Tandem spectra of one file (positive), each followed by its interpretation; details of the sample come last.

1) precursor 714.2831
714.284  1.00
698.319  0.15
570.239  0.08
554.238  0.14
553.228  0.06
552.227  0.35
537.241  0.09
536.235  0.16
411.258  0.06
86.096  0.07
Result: Not annotated. Retention time: 4.3 min.

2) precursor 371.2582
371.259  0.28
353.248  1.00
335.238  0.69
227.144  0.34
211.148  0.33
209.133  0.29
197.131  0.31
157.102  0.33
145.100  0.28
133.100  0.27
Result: Composition C24H35O3+; not identified further. (p = 1.00). Retention time: 5.0 min.
Peak assignments: 133.100 = C10H13+; 145.100 = C11H13+; 157.102 = C12H13+; 209.133 = C16H17+ (C8H18O3 lost); 211.148 = C16H19+ (C8H16O3 lost); 227.144 = C16H19O+ (C8H16O2 lost); 335.238 = C24H31O+ (2 H2O lost); 353.248 = C24H33O2+ (H2O lost); 371.259 = precursor

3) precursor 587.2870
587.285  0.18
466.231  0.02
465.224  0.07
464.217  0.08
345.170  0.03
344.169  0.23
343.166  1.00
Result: Likely formula C33H38N4O6 ([M+H]+, ion C33H39N4O6+). Likely class: Tetrapyrroles and derivatives. (p = 0.98). Retention time: 4.2 min.
Peak assignments: 343.166 = C19H23N2O4+; 464.217 = C26H30N3O5+ (C7H9NO lost); 587.285 = precursor
Chance of each structure for C33H38N4O6 [M+H]+: 13% C=CC1=C(C)C(Cc2[nH]c(C=C3N=C(CC4NC(=O)C(C)=C4C=C)C(C)=C3CCC(=O)O)c(CCC(=O)O)c2C)NC1=O (in silico); 87% not listed

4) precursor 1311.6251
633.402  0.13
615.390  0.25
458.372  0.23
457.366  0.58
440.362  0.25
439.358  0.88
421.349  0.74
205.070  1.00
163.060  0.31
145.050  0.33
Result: No confident match or formula. Retention time: 4.0 min.

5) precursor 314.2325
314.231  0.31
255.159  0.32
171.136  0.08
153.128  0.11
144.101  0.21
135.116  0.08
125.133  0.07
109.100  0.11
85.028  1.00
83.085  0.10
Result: Fragments are those of a acylcarnitine. Mass fits CAR 10:1, C17H31NO4, as [M+H]+. Double-bond position and branching are not determined. Retention time: 4.4 min.
Peak assignments: 83.085 = C6H11+; 85.028 = C4H5O2+; 109.100 = C8H13+; 125.133 = C9H17+ (C8H15NO4 lost); 135.116 = C10H15+ (C7H17NO4 lost); 144.101 = C7H14NO2+ (C10H18O2 lost); 153.128 = C10H17O+ (C7H15NO3 lost); 255.159 = C14H23O4+ (C3H9N lost); 314.231 = precursor

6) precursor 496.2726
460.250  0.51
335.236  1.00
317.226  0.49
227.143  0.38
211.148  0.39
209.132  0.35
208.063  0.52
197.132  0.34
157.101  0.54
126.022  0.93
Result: Composition C26H42NO6S+; not identified further. Likely class: Steroids and steroid derivatives. (p = 1.00). Retention time: 4.0 min.
Peak assignments: 126.022 = C2H8NO3S+; 157.101 = C12H13+; 197.132 = C15H17+; 208.063 = C7H14NO4S+; 209.132 = C16H17+; 211.148 = C16H19+; 227.143 = C16H19O+; 317.226 = C24H29+ (C2H13NO6S lost); 335.236 = C24H31O+ (C2H11NO5S lost); 460.250 = C26H38NO4S+ (2 H2O lost)

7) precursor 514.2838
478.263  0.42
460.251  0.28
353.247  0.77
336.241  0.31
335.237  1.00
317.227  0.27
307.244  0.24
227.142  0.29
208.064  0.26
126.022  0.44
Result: Composition C26H44NO7S+; not identified further. Likely class: Steroids and steroid derivatives. (p = 1.00). Retention time: 4.3 min.
Peak assignments: 126.022 = C2H8NO3S+; 208.064 = C7H14NO4S+; 227.142 = C16H19O+; 317.227 = C24H29+ (C2H15NO7S lost); 335.237 = C24H31O+ (C2H13NO6S lost); 353.247 = C24H33O2+ (C2H11NO5S lost); 460.251 = C26H38NO4S+ (3 H2O lost); 478.263 = C26H40NO5S+ (2 H2O lost)

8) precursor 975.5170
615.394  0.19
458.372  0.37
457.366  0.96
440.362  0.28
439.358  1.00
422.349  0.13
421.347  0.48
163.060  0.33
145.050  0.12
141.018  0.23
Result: Likely formula C48H78O20 ([M+H]+, ion C48H79O20+). (p = 0.93). Retention time: 4.4 min.
Peak assignments: 141.018 = C6H5O4+; 145.050 = C6H9O4+; 163.060 = C6H11O5+; 421.347 = C30H45O+; 439.358 = C30H47O2+; 457.366 = C30H49O3+; 615.394 = C29H59O13+

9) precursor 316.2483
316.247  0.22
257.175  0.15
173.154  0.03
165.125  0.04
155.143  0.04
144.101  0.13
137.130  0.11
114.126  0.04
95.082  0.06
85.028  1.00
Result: Fragments are those of a acylcarnitine. Mass fits CAR 10:0, C17H33NO4, as [M+H]+. Retention time: 4.8 min.
Peak assignments: 85.028 = C4H5O2+; 144.101 = C7H14NO2+ (C10H20O2 lost); 257.175 = C14H25O4+ (C3H9N lost); 316.247 = precursor

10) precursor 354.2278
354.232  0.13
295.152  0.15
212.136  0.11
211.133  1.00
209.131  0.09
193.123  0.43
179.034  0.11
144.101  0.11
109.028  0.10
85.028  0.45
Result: [M+H]+ of CAR 12:3;O, C19H31NO5 (rule-based lipid annotation). Retention time: 5.0 min.
Peak assignments: 85.028 = C4H5O2+; 109.028 = C6H5O2+; 144.101 = C7H14NO2+; 179.034 = C9H7O4+ (C10H25NO lost); 193.123 = C12H17O2+ (C7H15NO3 lost); 209.131 = C16H17+ (C3H15NO5 lost); 211.133 = C12H19O3+ (C7H13NO2 lost)

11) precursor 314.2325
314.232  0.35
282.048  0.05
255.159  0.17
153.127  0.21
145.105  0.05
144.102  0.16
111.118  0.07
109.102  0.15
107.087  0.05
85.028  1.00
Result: acylcarnitine; CAR 10:1; C17H31NO4; [M+H]+. Double-bond position and branching are not determined. Retention time: 4.5 min.
Peak assignments: 85.028 = C4H5O2+; 109.102 = C8H13+; 144.102 = C7H14NO2+ (C10H18O2 lost); 153.127 = C10H17O+ (C7H15NO3 lost); 255.159 = C14H23O4+ (C3H9N lost); 314.232 = precursor

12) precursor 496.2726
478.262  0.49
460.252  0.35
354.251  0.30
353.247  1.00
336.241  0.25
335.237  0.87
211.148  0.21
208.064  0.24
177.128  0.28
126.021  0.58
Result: Likely formula C26H41NO6S ([M+H]+, ion C26H42NO6S+). (p = 0.77). Retention time: 4.3 min.
Peak assignments: 126.021 = C2H8NO3S+; 177.128 = C12H17O+; 208.064 = C7H14NO4S+; 211.148 = C16H19+; 335.237 = C24H31O+ (C2H11NO5S lost); 353.247 = C24H33O2+ (C2H9NO4S lost); 460.252 = C26H38NO4S+ (2 H2O lost); 478.262 = C26H40NO5S+ (H2O lost)
Chance of each structure for C26H41NO6S [M+H]+: 12% CC(CCC(=O)NCCS(=O)(=O)O)C1CCC2C3CCC4CC(=O)CCC4(C)C3=CC(O)C12C (in silico); 4% CC(CCC(=O)NCCS(=O)(=O)O)C1CCC2C3CC(O)C4=CC(=O)CCC4(C)C3CCC12C (in silico); 84% not listed

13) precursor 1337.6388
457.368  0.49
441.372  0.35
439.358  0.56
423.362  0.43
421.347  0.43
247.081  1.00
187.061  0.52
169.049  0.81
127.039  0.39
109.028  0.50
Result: Composition C63H101O30+; not identified further. (p = 0.99). Retention time: 4.4 min.
Peak assignments: 109.028 = C6H5O2+; 127.039 = C6H7O3+; 169.049 = C8H9O4+; 187.061 = C8H11O5+; 247.081 = C10H15O7+; 421.347 = C30H45O+; 423.362 = C30H47O+; 439.358 = C30H47O2+; 441.372 = C30H49O2+; 457.368 = C30H49O3+

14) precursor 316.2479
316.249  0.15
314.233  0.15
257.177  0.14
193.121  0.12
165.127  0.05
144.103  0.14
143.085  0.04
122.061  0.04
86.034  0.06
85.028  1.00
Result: Composition C17H34NO4+; not identified further. Likely class: Fatty Acyls. (p = 1.00). Retention time: 4.8 min.
Peak assignments: 85.028 = C4H5O2+; 165.127 = C11H17O+ (C6H17NO3 lost); 316.249 = precursor

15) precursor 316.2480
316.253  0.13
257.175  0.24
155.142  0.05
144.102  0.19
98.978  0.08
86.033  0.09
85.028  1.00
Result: Lipid: CAR 10:0 (C17H33NO4, [M+H]+). The spectrum gives chain length, not branching or attachment site. Retention time: 5.0 min.
Peak assignments: 85.028 = C4H5O2+; 144.102 = C7H14NO2+ (C10H20O2 lost); 257.175 = C14H25O4+ (C3H9N lost)

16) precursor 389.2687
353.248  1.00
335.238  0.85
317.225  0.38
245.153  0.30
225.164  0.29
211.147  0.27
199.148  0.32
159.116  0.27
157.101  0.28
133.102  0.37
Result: Composition C24H37O4+; not identified further. (p = 1.00). Retention time: 5.0 min.
Peak assignments: 133.102 = C10H13+; 157.101 = C12H13+; 159.116 = C12H15+; 199.148 = C15H19+ (C9H18O4 lost); 211.147 = C16H19+ (C8H18O4 lost); 225.164 = C17H21+ (C7H16O4 lost); 245.153 = C16H21O2+ (C8H16O2 lost); 317.225 = C24H29+ (H8O4 lost); 335.238 = C24H31O+ (3 H2O lost); 353.248 = C24H33O2+ (2 H2O lost)

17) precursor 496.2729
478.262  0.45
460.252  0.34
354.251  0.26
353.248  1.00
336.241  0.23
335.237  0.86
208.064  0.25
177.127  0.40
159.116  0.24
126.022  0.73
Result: Likely formula C26H41NO6S ([M+H]+, ion C26H42NO6S+). Likely class: Steroids and steroid derivatives. (p = 0.77). Retention time: 4.3 min.
Peak assignments: 126.022 = C2H8NO3S+; 159.116 = C12H15+; 177.127 = C12H17O+; 208.064 = C7H14NO4S+; 335.237 = C24H31O+ (C2H11NO5S lost); 353.248 = C24H33O2+ (C2H9NO4S lost); 460.252 = C26H38NO4S+ (2 H2O lost); 478.262 = C26H40NO5S+ (H2O lost)
Chance of each structure for C26H41NO6S [M+H]+: 12% CC(CCC(=O)NCCS(=O)(=O)O)C1CCC2C3CCC4CC(=O)CCC4(C)C3=CC(O)C12C (in silico); 4% CC(CCC(=O)NCCS(=O)(=O)O)C1CCC2C3CC(O)C4=CC(=O)CCC4(C)C3CCC12C (in silico); 84% not listed

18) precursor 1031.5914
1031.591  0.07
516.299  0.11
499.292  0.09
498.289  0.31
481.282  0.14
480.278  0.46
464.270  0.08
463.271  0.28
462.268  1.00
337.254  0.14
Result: Composition C52H91N2O14S2+; not identified further. Likely class: Steroids and steroid derivatives. (p = 1.00). Retention time: 4.5 min.
Peak assignments: 516.299 = C26H46NO7S+; 1031.591 = precursor

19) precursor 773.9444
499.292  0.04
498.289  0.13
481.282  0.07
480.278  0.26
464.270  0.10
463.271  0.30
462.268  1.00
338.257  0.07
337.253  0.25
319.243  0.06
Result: Not annotated. Retention time: 4.5 min.

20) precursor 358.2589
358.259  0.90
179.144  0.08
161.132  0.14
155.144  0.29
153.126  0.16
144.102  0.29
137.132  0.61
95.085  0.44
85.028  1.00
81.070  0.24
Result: Level 3: CAR 12:1;O | C19H35NO5 | [M+H]+. Retention time: 4.7 min.
Peak assignments: 81.070 = C6H9+; 85.028 = C4H5O2+; 95.085 = C7H11+; 137.132 = C10H17+; 144.102 = C7H14NO2+; 155.144 = C10H19O+; 161.132 = C12H17+ (C7H19NO5 lost); 358.259 = precursor

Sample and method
Source: Acinonyx jubatus
Instrument: maXis
Study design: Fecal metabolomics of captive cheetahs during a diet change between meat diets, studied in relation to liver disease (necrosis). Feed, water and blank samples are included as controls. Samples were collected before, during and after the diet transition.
Sample: treatment: original diet (Special Beef); material: feces; method: C18 positive ESI maXis; health: healthy
Study: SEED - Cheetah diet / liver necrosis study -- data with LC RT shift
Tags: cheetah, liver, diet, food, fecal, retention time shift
